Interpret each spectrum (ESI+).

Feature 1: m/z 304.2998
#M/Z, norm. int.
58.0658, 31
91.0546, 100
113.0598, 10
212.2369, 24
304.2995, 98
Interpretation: Benzododecinium, CCCCCCCCCCCC[N+](C)(C)Cc1ccccc1 or a close isomer (C21H38N, [M]+). Class: Benzene and substituted derivatives. It comes off at 377 s.
Structure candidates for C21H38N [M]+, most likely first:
  Benzododecinium, CCCCCCCCCCCC[N+](C)(C)Cc1ccccc1, p=0.48
  not listed, p=0.52
Fragment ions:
  58.0658 = C3H8N+
  91.0546 = C7H7+
  212.2369 = C14H30N+ (loss of C7H8)
  304.2995 = C21H38N+ precursor

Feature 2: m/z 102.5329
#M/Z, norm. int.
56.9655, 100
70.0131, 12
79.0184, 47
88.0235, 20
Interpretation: Not annotated. It comes off at 382 s.

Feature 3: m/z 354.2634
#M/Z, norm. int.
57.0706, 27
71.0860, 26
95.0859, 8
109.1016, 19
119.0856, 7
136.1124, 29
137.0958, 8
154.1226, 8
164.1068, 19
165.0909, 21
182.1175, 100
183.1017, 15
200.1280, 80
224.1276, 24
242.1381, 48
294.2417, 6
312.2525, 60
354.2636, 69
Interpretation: The ion is C20H36NO4+. It comes off at 387 s.
Fragment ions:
  57.0706 = C4H9+
  71.0860 = C5H11+
  95.0859 = C7H11+
  109.1016 = C8H13+
  119.0856 = C9H11+
  136.1124 = C9H14N+
  137.0958 = C9H13O+
  154.1226 = C9H16NO+
  164.1068 = C10H14NO+
  165.0909 = C10H13O2+
  182.1175 = C10H16NO2+
  183.1017 = C10H15O3+
  200.1280 = C10H18NO3+
  224.1276 = C12H18NO3+
  242.1381 = C12H20NO4+
  312.2525 = C18H34NO3+ (loss of C2H2O)
  354.2636 = C20H36NO4+ precursor

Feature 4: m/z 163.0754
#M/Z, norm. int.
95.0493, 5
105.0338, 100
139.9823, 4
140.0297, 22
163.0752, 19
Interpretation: The ion is C10H11O2+. It comes off at 392 s.
Structure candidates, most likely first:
  3-hydroxypropyl benzoate, O=C(OCCCO)c1ccccc1 as [M+H-H2O]+, p=0.05
  Benzoylacetone, CC(=O)CC(=O)c1ccccc1 as [M+H]+, p=0.05
  Allyl benzoate, C=CCOC(=O)c1ccccc1 as [M+H]+, p=0.04
  not listed, p=0.86
Fragment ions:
  95.0493 = C6H7O+ (loss of C4H4O)
  105.0338 = C7H5O+ (loss of C3H6O)
  163.0752 = C10H11O2+ precursor

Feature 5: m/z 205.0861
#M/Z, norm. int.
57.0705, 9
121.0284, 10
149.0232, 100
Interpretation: The ion is C12H13O3+. Class: Benzene and substituted derivatives. It comes off at 411 s.
Fragment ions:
  57.0705 = C4H9+
  121.0284 = C7H5O2+ (loss of C5H8O)
  149.0232 = C8H5O3+ (loss of C4H8)

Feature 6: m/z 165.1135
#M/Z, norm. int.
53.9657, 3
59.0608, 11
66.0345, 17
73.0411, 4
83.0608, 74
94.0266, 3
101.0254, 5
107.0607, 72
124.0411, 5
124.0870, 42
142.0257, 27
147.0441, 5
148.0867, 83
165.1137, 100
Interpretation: The ion is C8H13N4+. It comes off at 428 s.
Fragment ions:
  59.0608 = C2H7N2+
  66.0345 = C4H4N+ (loss of C4H9N3)
  83.0608 = C4H7N2+ (loss of C4H6N2)
  107.0607 = C6H7N2+ (loss of C2H6N2)
  124.0870 = C6H10N3+ (loss of C2H3N)
  148.0867 = C8H10N3+ (loss of NH3)
  165.1137 = C8H13N4+ precursor

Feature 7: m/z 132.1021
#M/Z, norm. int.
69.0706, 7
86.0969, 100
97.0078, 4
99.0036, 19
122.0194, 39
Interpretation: Ion C6H14NO2+, likely [M+H]+ of C6H13NO2; structure open. Class: Carboxylic acids and derivatives. It comes off at 437 s.
Structure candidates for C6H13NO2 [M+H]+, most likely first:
  Leucine, CC(C)CC(N)C(=O)O, p=0.30
  Isoleucine, CCC(C)C(N)C(=O)O, p=0.13
  Norleucine, CCCCC(N)C(=O)O, p=0.03
  not listed, p=0.54
Fragment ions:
  69.0706 = C5H9+ (loss of CH5NO2)
  86.0969 = C5H12N+ (loss of CH2O2)

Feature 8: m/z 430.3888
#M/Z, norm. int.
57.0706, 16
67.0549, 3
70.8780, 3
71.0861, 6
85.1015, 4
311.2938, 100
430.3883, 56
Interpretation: The ion is C25H52NO4+. Class: Fatty Acyls. It comes off at 447 s.
Structure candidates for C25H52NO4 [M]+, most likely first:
  bis(2-hydroxyethyl)-methyl-(2-octadecanoyloxyethyl)azanium, CCCCCCCCCCCCCCCCCC(=O)OCC[N+](C)(CCO)CCO, p=0.36
  not listed, p=0.64
Fragment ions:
  57.0706 = C4H9+
  71.0861 = C5H11+
  311.2938 = C20H39O2+
  430.3883 = C25H52NO4+ precursor

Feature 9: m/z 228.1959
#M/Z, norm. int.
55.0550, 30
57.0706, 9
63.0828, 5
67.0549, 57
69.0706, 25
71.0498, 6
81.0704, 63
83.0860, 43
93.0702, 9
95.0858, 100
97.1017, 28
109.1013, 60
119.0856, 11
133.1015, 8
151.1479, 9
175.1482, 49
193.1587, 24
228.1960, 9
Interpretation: The ion is C13H26NO2+. It comes off at 449 s.
Fragment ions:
  55.0550 = C4H7+
  57.0706 = C4H9+
  67.0549 = C5H7+
  69.0706 = C5H9+
  71.0498 = C4H7O+
  81.0704 = C6H9+
  83.0860 = C6H11+
  93.0702 = C7H9+
  95.0858 = C7H11+
  97.1017 = C7H13+
  109.1013 = C8H13+
  119.0856 = C9H11+
  133.1015 = C10H13+ (loss of C3H13NO2)
  151.1479 = C11H19+ (loss of C2H7NO2)
  175.1482 = C13H19+ (loss of 2 H2O + NH3)
  193.1587 = C13H21O+ (loss of H2O + NH3)
  228.1960 = C13H26NO2+ precursor

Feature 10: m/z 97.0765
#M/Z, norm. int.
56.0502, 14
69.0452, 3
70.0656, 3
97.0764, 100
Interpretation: The ion is C5H9N2+. Class: Azoles. It comes off at 459 s.
Fragment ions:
  56.0502 = C3H6N+ (loss of C2H3N)
  69.0452 = C3H5N2+ (loss of C2H4)
  70.0656 = C4H8N+ (loss of HCN)
  97.0764 = C5H9N2+ precursor

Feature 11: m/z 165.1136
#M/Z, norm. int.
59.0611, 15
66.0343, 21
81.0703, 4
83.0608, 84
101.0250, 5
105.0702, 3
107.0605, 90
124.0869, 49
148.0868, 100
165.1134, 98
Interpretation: The ion is C8H13N4+. It comes off at 474 s.
Fragment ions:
  59.0611 = C2H7N2+
  66.0343 = C4H4N+ (loss of C4H9N3)
  81.0703 = C6H9+ (loss of C2H4N4)
  83.0608 = C4H7N2+ (loss of C4H6N2)
  107.0605 = C6H7N2+ (loss of C2H6N2)
  124.0869 = C6H10N3+ (loss of C2H3N)
  148.0868 = C8H10N3+ (loss of NH3)
  165.1134 = C8H13N4+ precursor

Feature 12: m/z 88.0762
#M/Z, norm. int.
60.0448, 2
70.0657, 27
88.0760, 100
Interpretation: Ion C4H10NO+, likely [M+H]+ of C4H9NO; structure open. It comes off at 474 s.
Fragment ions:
  60.0448 = C2H6NO+ (loss of C2H4)
  70.0657 = C4H8N+ (loss of H2O)
  88.0760 = C4H10NO+ precursor

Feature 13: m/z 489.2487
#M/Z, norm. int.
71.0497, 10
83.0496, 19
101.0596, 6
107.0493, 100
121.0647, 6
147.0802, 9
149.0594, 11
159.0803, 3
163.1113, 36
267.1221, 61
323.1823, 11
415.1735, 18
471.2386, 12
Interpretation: Ion C27H37O8+, likely [M+H]+ of C27H36O8; structure open. It comes off at 482 s.
Structure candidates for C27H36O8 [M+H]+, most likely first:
  CC(C)(C)c1cc(CCC(=O)OCC(CO)(CO)COC(=O)CCc2ccc(O)cc2)ccc1O (in silico), p=0.19
  not listed, p=0.81
Fragment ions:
  71.0497 = C4H7O+
  83.0496 = C5H7O+
  101.0596 = C5H9O2+
  107.0493 = C7H7O+
  121.0647 = C8H9O+
  147.0802 = C10H11O+
  149.0594 = C9H9O2+
  163.1113 = C11H15O+
  267.1221 = C14H19O5+
  471.2386 = C27H35O7+ (loss of H2O)

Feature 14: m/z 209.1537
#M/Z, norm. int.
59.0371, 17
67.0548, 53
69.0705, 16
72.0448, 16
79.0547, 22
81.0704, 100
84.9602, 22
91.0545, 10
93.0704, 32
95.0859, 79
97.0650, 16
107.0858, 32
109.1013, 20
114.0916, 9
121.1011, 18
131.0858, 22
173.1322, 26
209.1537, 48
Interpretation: The ion is C13H21O2+. It comes off at 495 s.
Fragment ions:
  67.0548 = C5H7+
  69.0705 = C5H9+
  79.0547 = C6H7+
  81.0704 = C6H9+
  91.0545 = C7H7+
  93.0704 = C7H9+
  95.0859 = C7H11+
  97.0650 = C6H9O+
  107.0858 = C8H11+
  109.1013 = C8H13+
  121.1011 = C9H13+ (loss of C4H8O2)
  131.0858 = C10H11+ (loss of C3H10O2)
  173.1322 = C13H17+ (loss of 2 H2O)
  209.1537 = C13H21O2+ precursor

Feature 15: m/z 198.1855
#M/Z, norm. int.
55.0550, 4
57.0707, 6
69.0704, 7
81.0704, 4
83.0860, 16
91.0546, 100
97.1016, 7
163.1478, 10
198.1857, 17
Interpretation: The ion is C12H24NO+. It comes off at 502 s.
Fragment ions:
  57.0707 = C4H9+
  69.0704 = C5H9+
  83.0860 = C6H11+
  91.0546 = C7H7+
  97.1016 = C7H13+
  163.1478 = C12H19+ (loss of H2O + NH3)
  198.1857 = C12H24NO+ precursor

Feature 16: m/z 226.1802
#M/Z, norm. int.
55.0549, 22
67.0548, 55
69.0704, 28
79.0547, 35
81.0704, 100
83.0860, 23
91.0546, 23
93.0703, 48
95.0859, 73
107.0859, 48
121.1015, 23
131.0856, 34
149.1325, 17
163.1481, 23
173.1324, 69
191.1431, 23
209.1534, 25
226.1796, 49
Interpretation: The ion is C13H24NO2+. It comes off at 502 s.
Fragment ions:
  55.0549 = C4H7+
  67.0548 = C5H7+
  69.0704 = C5H9+
  79.0547 = C6H7+
  81.0704 = C6H9+
  83.0860 = C6H11+
  91.0546 = C7H7+
  93.0703 = C7H9+
  95.0859 = C7H11+
  107.0859 = C8H11+
  121.1015 = C9H13+
  131.0856 = C10H11+ (loss of C3H13NO2)
  149.1325 = C11H17+ (loss of C2H7NO2)
  163.1481 = C12H19+ (loss of CH5NO2)
  173.1324 = C13H17+ (loss of 2 H2O + NH3)
  191.1431 = C13H19O+ (loss of H2O + NH3)
  209.1534 = C13H21O2+ (loss of NH3)
  226.1796 = C13H24NO2+ precursor

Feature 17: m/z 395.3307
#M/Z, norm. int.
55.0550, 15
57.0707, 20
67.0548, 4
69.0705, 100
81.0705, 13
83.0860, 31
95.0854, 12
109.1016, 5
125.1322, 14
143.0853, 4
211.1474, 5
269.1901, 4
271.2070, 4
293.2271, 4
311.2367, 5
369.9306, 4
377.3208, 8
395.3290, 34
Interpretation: The ion is C28H43O+. Class: Steroids and steroid derivatives. It comes off at 527 s.
Fragment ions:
  55.0550 = C4H7+
  57.0707 = C4H9+
  69.0705 = C5H9+
  81.0705 = C6H9+
  83.0860 = C6H11+
  95.0854 = C7H11+
  109.1016 = C8H13+
  125.1322 = C9H17+
  143.0853 = C11H11+
  269.1901 = C19H25O+
  271.2070 = C19H27O+
  311.2367 = C22H31O+ (loss of C6H12)
  377.3208 = C28H41+ (loss of H2O)
  395.3290 = C28H43O+ precursor

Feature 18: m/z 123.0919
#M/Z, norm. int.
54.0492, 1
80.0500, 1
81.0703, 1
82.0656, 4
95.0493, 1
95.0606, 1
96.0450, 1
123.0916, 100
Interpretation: The ion is C7H11N2+. It comes off at 537 s.
Fragment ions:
  80.0500 = C5H6N+ (loss of C2H5N)
  81.0703 = C6H9+ (loss of CH2N2)
  82.0656 = C5H8N+ (loss of C2H3N)
  95.0606 = C5H7N2+ (loss of C2H4)
  123.0916 = C7H11N2+ precursor

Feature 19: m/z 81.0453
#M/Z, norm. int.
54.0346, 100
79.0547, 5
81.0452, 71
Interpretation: The ion is C4H5N2+. It comes off at 541 s.
Structure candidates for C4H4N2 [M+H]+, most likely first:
  Pyrimidine, c1cncnc1, p=0.14
  Pyrazine, c1cnccn1, p=0.11
  Pyridazine, c1ccnnc1, p=0.03
  not listed, p=0.72
Fragment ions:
  54.0346 = C3H4N+ (loss of HCN)
  81.0452 = C4H5N2+ precursor

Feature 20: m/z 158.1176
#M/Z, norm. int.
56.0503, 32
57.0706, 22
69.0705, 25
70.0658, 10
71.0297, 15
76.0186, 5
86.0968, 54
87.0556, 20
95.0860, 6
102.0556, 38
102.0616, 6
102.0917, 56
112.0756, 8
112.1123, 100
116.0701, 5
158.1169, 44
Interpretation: Ion C8H16NO2+, likely [M+H]+ of C8H15NO2; structure open. It comes off at 546 s.
Structure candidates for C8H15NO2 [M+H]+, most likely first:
  2-(ethenylamino)-4-methylpentanoic acid, C=CNC(CC(C)C)C(=O)O, p=0.13
  2-methyl-4-(2-methylpropyl)-1,3-oxazolidin-5-one, CC(C)CC1NC(C)OC1=O, p=0.04
  not listed, p=0.83
Fragment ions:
  56.0503 = C3H6N+
  57.0706 = C4H9+
  69.0705 = C5H9+ (loss of C3H7NO2)
  70.0658 = C4H8N+ (loss of C4H8O2)
  86.0968 = C5H12N+ (loss of C3H4O2)
  95.0860 = C7H11+ (loss of CH5NO2)
  102.0556 = C4H8NO2+ (loss of C4H8)
  102.0917 = C5H12NO+ (loss of C3H4O)
  112.0756 = C6H10NO+ (loss of C2H6O)
  112.1123 = C7H14N+ (loss of CH2O2)
  116.0701 = C5H10NO2+ (loss of C3H6)
  158.1169 = C8H16NO2+ precursor

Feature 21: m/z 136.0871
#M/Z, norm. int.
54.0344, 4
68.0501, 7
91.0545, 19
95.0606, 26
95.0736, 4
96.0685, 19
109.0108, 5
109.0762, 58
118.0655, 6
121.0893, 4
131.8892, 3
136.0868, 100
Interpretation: The ion is C7H10N3+. It comes off at 546 s.
Fragment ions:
  54.0344 = C3H4N+ (loss of C4H6N2)
  68.0501 = C4H6N+ (loss of C3H4N2)
  95.0606 = C5H7N2+ (loss of C2H3N)
  109.0762 = C6H9N2+ (loss of HCN)
  136.0868 = C7H10N3+ precursor

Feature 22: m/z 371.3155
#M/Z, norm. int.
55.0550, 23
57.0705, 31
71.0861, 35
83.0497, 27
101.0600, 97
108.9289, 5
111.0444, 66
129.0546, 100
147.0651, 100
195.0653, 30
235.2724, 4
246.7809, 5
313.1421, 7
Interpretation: Neutral formula C22H42O4 ([M+H]+); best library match Di(2-ethylhexyl) adipate, SMILES CCCCC(CC)COC(=O)CCCCC(=O)OCC(CC)CCCC. Compound class: Fatty Acyls. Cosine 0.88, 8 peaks. It comes off at 547 s.
Fragment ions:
  55.0550 = C4H7+
  57.0705 = C4H9+ from *CCCC
  71.0861 = C5H11+
  83.0497 = C5H7O+
  101.0600 = C5H9O2+
  111.0444 = C6H7O2+
  129.0546 = C6H9O3+
  147.0651 = C6H11O4+

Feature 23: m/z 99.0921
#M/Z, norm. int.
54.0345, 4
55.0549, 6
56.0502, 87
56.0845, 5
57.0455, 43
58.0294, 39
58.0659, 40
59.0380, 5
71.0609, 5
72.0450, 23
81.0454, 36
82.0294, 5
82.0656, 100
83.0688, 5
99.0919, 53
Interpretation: The ion is C5H11N2+. It comes off at 554 s.
Fragment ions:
  54.0345 = C3H4N+ (loss of C2H7N)
  55.0549 = C4H7+ (loss of CH4N2)
  56.0502 = C3H6N+ (loss of C2H5N)
  57.0455 = C2H5N2+ (loss of C3H6)
  58.0659 = C3H8N+ (loss of C2H3N)
  71.0609 = C3H7N2+ (loss of C2H4)
  82.0656 = C5H8N+ (loss of NH3)
  99.0919 = C5H11N2+ precursor

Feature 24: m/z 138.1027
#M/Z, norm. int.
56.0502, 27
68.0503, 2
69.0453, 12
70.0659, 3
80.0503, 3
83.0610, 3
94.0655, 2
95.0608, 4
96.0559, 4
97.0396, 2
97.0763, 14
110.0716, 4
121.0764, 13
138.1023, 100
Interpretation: The ion is C7H12N3+. It comes off at 557 s.
Fragment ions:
  56.0502 = C3H6N+ (loss of C4H6N2)
  68.0503 = C4H6N+ (loss of C3H6N2)
  69.0453 = C3H5N2+ (loss of C4H7N)
  70.0659 = C4H8N+ (loss of C3H4N2)
  80.0503 = C5H6N+ (loss of C2H6N2)
  83.0610 = C4H7N2+ (loss of C3H5N)
  94.0655 = C6H8N+ (loss of CH4N2)
  95.0608 = C5H7N2+ (loss of C2H5N)
  96.0559 = C4H6N3+ (loss of C3H6)
  97.0763 = C5H9N2+ (loss of C2H3N)
  110.0716 = C5H8N3+ (loss of C2H4)
  121.0764 = C7H9N2+ (loss of NH3)
  138.1023 = C7H12N3+ precursor

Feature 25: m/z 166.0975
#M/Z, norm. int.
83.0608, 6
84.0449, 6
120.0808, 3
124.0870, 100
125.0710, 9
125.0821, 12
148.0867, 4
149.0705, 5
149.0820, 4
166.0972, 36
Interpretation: The ion is C8H12N3O+. It comes off at 558 s.
Fragment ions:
  83.0608 = C4H7N2+ (loss of C4H5NO)
  84.0449 = C4H6NO+ (loss of C4H6N2)
  124.0870 = C6H10N3+ (loss of C2H2O)
  125.0710 = C6H9N2O+ (loss of C2H3N)
  149.0705 = C8H9N2O+ (loss of NH3)
  166.0972 = C8H12N3O+ precursor

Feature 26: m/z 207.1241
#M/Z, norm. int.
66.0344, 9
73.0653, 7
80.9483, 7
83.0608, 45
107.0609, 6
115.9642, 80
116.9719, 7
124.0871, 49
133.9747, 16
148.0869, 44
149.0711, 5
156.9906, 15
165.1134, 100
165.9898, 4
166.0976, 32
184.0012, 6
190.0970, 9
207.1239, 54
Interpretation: The ion is C10H15N4O+. It comes off at 558 s.
Fragment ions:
  66.0344 = C4H4N+
  73.0653 = C4H9O+
  83.0608 = C4H7N2+
  107.0609 = C6H7N2+
  124.0871 = C6H10N3+ (loss of C4H5NO)
  148.0869 = C8H10N3+ (loss of C2H5NO)
  149.0711 = C8H9N2O+ (loss of C2H6N2)
  165.1134 = C8H13N4+ (loss of C2H2O)
  166.0976 = C8H12N3O+ (loss of C2H3N)
  190.0970 = C10H12N3O+ (loss of NH3)
  207.1239 = C10H15N4O+ precursor

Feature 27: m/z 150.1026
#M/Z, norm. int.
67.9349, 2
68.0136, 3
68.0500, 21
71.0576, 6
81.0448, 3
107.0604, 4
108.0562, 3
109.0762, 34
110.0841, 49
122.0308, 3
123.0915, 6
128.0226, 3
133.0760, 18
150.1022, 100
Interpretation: The ion is C8H12N3+. It comes off at 559 s.
Fragment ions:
  68.0500 = C4H6N+ (loss of C4H6N2)
  81.0448 = C4H5N2+ (loss of C4H7N)
  107.0604 = C6H7N2+ (loss of C2H5N)
  108.0562 = C5H6N3+ (loss of C3H6)
  109.0762 = C6H9N2+ (loss of C2H3N)
  123.0915 = C7H11N2+ (loss of HCN)
  133.0760 = C8H9N2+ (loss of NH3)
  150.1022 = C8H12N3+ precursor

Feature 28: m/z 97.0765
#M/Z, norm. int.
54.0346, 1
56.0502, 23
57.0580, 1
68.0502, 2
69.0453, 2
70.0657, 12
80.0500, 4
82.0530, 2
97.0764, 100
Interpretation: The ion is C5H9N2+. It comes off at 561 s.
Fragment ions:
  54.0346 = C3H4N+ (loss of C2H5N)
  56.0502 = C3H6N+ (loss of C2H3N)
  68.0502 = C4H6N+ (loss of CH3N)
  69.0453 = C3H5N2+ (loss of C2H4)
  70.0657 = C4H8N+ (loss of HCN)
  80.0500 = C5H6N+ (loss of NH3)
  97.0764 = C5H9N2+ precursor

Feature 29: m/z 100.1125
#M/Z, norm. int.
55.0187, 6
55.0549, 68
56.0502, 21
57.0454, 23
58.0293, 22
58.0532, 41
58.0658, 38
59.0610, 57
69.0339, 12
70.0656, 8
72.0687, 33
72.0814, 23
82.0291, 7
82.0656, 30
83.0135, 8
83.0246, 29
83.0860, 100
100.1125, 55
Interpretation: Ion C6H14N+, likely [M+H]+ of C6H13N; structure open. Class: Organonitrogen compounds. It comes off at 563 s.
Fragment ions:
  55.0549 = C4H7+ (loss of C2H7N)
  56.0502 = C3H6N+ (loss of C3H8)
  58.0658 = C3H8N+ (loss of C3H6)
  70.0656 = C4H8N+ (loss of C2H6)
  72.0814 = C4H10N+ (loss of C2H4)
  83.0860 = C6H11+ (loss of NH3)
  100.1125 = C6H14N+ precursor

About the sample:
Acquired on: Q Exactive Plus
Method: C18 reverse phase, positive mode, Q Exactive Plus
State: OK
Material: backyard soil
Setting: city: Midwest City
Extract: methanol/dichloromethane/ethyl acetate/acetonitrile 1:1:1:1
Study: Universtiy of Oklahoma USA soils 2019
